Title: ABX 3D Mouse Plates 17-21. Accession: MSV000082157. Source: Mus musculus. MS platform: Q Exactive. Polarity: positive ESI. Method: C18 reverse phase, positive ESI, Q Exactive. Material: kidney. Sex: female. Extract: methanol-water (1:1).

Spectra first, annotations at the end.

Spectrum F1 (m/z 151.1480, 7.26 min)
95.0855 999 C7H11+ (C4H8 lost)
81.0700 782 C6H9+ (C5H10 lost)
67.0545 699 C5H7+ (C6H12 lost)
109.1011 223 C8H13+ (C3H6 lost)
133.1010 156
107.0855 96 C8H11+ (C3H8 lost)
91.0542 92
79.0544 75 C6H7+ (C5H12 lost)
93.0698 72 C7H9+ (C4H10 lost)
105.0697 69
69.0701 66 C5H9+ (C6H10 lost)
82.0732 45
55.0546 44 C4H7+ (C7H12 lost)
96.0888 40
151.1482 33 C11H19+ (precursor)
88.0042 29
109.0646 26
95.0490 24
Spectrum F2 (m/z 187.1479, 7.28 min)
187.1479 999 C14H19+ (precursor)
145.1011 454 C11H13+ (C3H6 lost)
164.9843 326
131.0854 290 C10H11+ (C4H8 lost)
159.1170 120 C12H15+ (C2H4 lost)
67.0546 115 C5H7+
119.0853 110 C9H11+ (C5H8 lost)
122.9641 87
109.1011 82 C8H13+ (C6H6 lost)
88.0215 78
117.0702 75 C9H9+ (C5H10 lost)
163.9880 68
91.0542 61 C7H7+ (C7H12 lost)
113.9637 60
105.0697 59 C8H9+ (C6H10 lost)
81.0698 58 C6H9+
72.9373 53
116.9631 51
Spectrum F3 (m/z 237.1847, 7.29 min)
95.0855 999 C7H11+
81.0700 829 C6H9+
109.1011 399 C8H13+
187.1479 337 C14H19+ (CH6O2 lost)
67.0546 334 C5H7+
121.1011 284 C9H13+
107.0856 211 C8H11+
93.0698 182 C7H9+
163.1481 176 C12H19+ (C3H6O2 lost)
205.1585 144 C14H21O+ (CH4O lost)
83.0855 132 C6H11+
145.1008 131
237.1843 120 C15H25O2+ (precursor)
135.1168 113 C10H15+
131.0857 106
79.0542 102 C6H7+
69.0700 102 C5H9+
119.0856 81 C9H11+
Spectrum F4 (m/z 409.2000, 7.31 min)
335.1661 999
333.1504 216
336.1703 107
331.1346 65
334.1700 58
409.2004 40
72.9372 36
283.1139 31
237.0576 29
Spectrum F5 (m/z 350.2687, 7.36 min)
308.2576 999 C19H34NO2+ (C2H2O lost)
350.2701 666 C21H36NO3+ (precursor)
291.2320 256 C19H31O2+ (C2H5NO lost)
107.0855 207 C8H11+
93.0699 195 C7H9+
95.0857 194 C7H11+
81.0701 176 C6H9+
135.1167 163 C10H15+
161.1320 162 C12H17+
119.0853 144 C9H11+
309.2600 144
276.2322 143 C18H30NO+ (C3H6O2 lost)
121.1013 130 C9H13+
259.2051 118 C18H27O+ (C3H9NO2 lost)
67.0546 117 C5H7+
69.0700 107 C5H9+
149.1325 96 C11H17+
55.0546 95 C4H7+
Spectrum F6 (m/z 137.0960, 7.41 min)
137.0960 999 C9H13O+ (precursor)
81.0700 258 C6H9+ (C3H4O lost)
67.0545 183 C5H7+ (C4H6O lost)
95.0855 174 C7H11+ (C2H2O lost)
95.0491 77 C6H7O+ (C3H6 lost)
81.0335 69 C5H5O+ (C4H8 lost)
94.0413 49 C6H6O+•
79.0543 26 C6H7+ (C3H6O lost)
91.0541 25 C7H7+ (C2H6O lost)
93.0699 21 C7H9+ (C2H4O lost)
109.1011 16 C8H13+ (CO lost)
55.9458 8
55.0547 8
69.0701 8
112.9669 8
119.0853 7
94.0735 7
80.0575 7
Spectrum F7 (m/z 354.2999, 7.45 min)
95.0855 999 C7H11+
81.0700 713 C6H9+
179.1427 636 C12H19O+
83.0855 584 C6H11+
95.0158 576
69.0702 560 C5H9+
71.0858 535 C5H11+
93.0699 483 C7H9+
109.1012 466 C8H13+
67.0544 450 C5H7+
121.1010 416 C9H13+
97.1012 415 C7H13+
263.2367 410 C18H31O+ (C3H9NO2 lost)
61.0108 404
277.2157 390 C18H29O2+ (C3H11NO lost)
135.1169 380 C10H15+
107.0855 254 C8H11+
245.2261 254 C18H29+
Spectrum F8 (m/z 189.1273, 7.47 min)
189.1273 999 C13H17O+ (precursor)
91.0542 269 C7H7+ (C6H10O lost)
133.0646 209 C9H9O+ (C4H8 lost)
105.0699 207 C8H9+ (C5H8O lost)
119.0851 172 C9H11+ (C4H6O lost)
133.1009 144 C10H13+ (C3H4O lost)
147.1166 100 C11H15+ (C2H2O lost)
147.0803 97 C10H11O+ (C3H6 lost)
95.0854 93 C7H11+ (C6H6O lost)
121.1009 89 C9H13+ (C4H4O lost)
171.1168 87 C13H15+ (H2O lost)
107.0853 82 C8H11+ (C5H6O lost)
121.0648 52 C8H9O+ (C5H8 lost)
129.0696 48 C10H9+ (C3H8O lost)
81.0698 42 C6H9+
93.0700 36 C7H9+ (C6H8O lost)
67.0544 34 C5H7+
107.0492 33 C7H7O+ (C6H10 lost)
Spectrum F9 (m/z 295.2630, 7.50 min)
81.0700 999 C6H9+
95.0853 921 C7H11+
67.0545 745 C5H7+
245.2261 582 C18H29+ (CH6O2 lost)
109.1011 513 C8H13+
263.2371 403 C18H31O+ (CH4O lost)
69.0701 402 C5H9+
83.0856 387 C6H11+
133.1009 333 C10H13+
121.1011 323 C9H13+
97.1010 305 C7H13+
149.1329 304 C11H17+
123.1169 299 C9H15+
93.0700 299 C7H9+
119.0853 281 C9H11+
107.0849 267 C8H11+
82.0734 266
96.0887 263
Spectrum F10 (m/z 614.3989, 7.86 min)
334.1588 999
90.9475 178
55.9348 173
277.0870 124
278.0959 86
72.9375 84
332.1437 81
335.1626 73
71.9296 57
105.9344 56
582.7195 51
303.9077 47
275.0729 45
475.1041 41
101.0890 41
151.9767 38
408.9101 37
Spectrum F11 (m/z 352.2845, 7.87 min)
352.2845 999 C21H38NO3+ (precursor)
81.0700 449 C6H9+
310.2734 436 C19H36NO2+ (C2H2O lost)
95.0854 360 C7H11+
67.0545 236 C5H7+
60.0450 198 C2H6NO+
109.1015 147 C8H13+
154.1230 139 C9H16NO+
100.1124 136 C6H14N+
261.2223 119
121.1015 119 C9H13+
149.1326 68 C11H17+
107.0856 58 C8H11+
135.1170 57 C10H15+
123.1170 54 C9H15+
119.0858 53 C9H11+
93.0699 52 C7H9+
83.0856 51 C6H11+
Spectrum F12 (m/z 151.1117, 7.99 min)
151.1117 999 C10H15O+ (precursor)
95.0854 389 C7H11+ (C3H4O lost)
81.0699 280 C6H9+ (C4H6O lost)
88.0041 275
67.0546 266 C5H7+ (C5H8O lost)
81.0336 193 C5H5O+ (C5H10 lost)
133.1013 178 C10H13+ (H2O lost)
97.0094 150
109.1011 116 C8H13+ (C2H2O lost)
107.0857 66 C8H11+ (C2H4O lost)
93.0696 62 C7H9+ (C3H6O lost)
91.0541 56 C7H7+ (C3H8O lost)
95.0491 53 C6H7O+ (C4H8 lost)
87.0042 49
94.0731 40
105.0700 39 C8H9+ (C2H6O lost)
53.0389 39 C4H5+ (C6H10O lost)
133.9741 39

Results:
F1 (151.1480): Ion formula C11H19+; adduct and structure open. Confidence 1.00.
F2 (187.1479): Ion formula C14H19+; adduct and structure open. Possibly formed in the source. Confidence 0.94.
F3 (237.1847): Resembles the [M+H]+ spectrum of FA 18:3 methyl ester (m/z 293.2475); the precursor differs by -C4H8. That gives C15H24O2 ([M+H]+). Probably C4H8 fewer (shorter chain); the site is not known. The formula is firmer than the structure.
F4 (409.2000): Not annotated.
F5 (350.2687): Ion formula C21H36NO3+; adduct and structure open. Confidence 1.00.
F6 (137.0960): Ion formula C9H13O+; adduct and structure open.
F7 (354.2999): Ion formula C21H40NO3+; adduct and structure open. Confidence 1.00.
F8 (189.1273): Ion formula C13H17O+; adduct and structure open. Confidence 1.00.
F9 (295.2630): Ion formula C19H35O2+; adduct and structure open. Class: Fatty Acyls.
F10 (614.3989): No confident match or formula.
F11 (352.2845): Ion formula C21H38NO3+; adduct and structure open. Class: Fatty Acyls.
F12 (151.1117): Ion formula C10H15O+; adduct and structure open.
Chance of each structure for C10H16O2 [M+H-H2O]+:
- 5% (5-pentylfuran-2-yl)methanol, CCCCCc1ccc(CO)o1
- 95% not listed
